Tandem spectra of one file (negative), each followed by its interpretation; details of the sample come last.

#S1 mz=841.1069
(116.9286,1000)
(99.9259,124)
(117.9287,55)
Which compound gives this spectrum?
No confident match or formula. Collision energy 27.5.

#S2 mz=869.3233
(165.0194,1000) [C8H5O4-]
(225.0770,755) [C11H13O5-]
(195.0663,707) [C10H11O4-]
(180.0429,534) [C9H8O4-•]
(181.0507,241) [C9H9O4-]
(137.0245,209) [C7H5O3-]
(417.1555,186) [C22H25O8-]
(166.0271,164) [C8H6O4-•]
(179.0352,156) [C9H7O4-]
(210.0537,107) [C10H10O5-•]
(61.9884,91)
(595.2180,89)
(403.1396,76)
(151.0039,64)
Identity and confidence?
C44H53O18-; most likely C44H54O18 as [M-H]-. No structure assigned. Likely class: Furanoid lignans. Collision energy 27.5.
Chance of each structure for C44H54O18 [M-H]-: COc1cc(C(O)C(CO)Oc2c(OC)cc(C3OCC4C(c5cc(OC)c(OC(CO)C(O)c6cc(OC)c(O)c(OC)c6)c(OC)c5)OCC34)cc2OC)cc(OC)c1O (in silico) 0.11; none of these 0.89

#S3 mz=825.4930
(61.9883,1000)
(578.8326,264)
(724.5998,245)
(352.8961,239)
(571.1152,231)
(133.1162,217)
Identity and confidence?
No annotation. Collision energy 27.5.

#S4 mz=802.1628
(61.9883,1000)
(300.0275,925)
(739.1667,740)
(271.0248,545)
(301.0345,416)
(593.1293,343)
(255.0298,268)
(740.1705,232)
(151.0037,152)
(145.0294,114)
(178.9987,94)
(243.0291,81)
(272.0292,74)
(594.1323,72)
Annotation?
Unassigned. Collision energy 27.5.

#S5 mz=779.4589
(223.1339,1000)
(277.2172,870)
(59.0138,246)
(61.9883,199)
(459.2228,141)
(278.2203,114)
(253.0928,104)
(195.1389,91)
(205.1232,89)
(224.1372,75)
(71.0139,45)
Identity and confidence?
Unknown. Collision energy 27.5.

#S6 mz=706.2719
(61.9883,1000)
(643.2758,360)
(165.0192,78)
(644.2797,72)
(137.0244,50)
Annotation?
No annotation. Collision energy 27.5.

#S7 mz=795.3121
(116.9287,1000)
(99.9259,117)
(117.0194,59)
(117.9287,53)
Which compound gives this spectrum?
Not annotated. Collision energy 27.5.

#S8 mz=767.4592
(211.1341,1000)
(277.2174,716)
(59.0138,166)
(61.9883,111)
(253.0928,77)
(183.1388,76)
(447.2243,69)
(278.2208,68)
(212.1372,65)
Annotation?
Not annotated. Collision energy 27.5.

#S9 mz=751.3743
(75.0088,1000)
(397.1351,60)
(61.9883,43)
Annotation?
Not annotated. Collision energy 27.5.

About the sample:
Study organism: Laurus nobilis
Instrument: Q Exactive
Title: Reference metabolome of Laurus nobilis, several tissues, redundant spectra removed
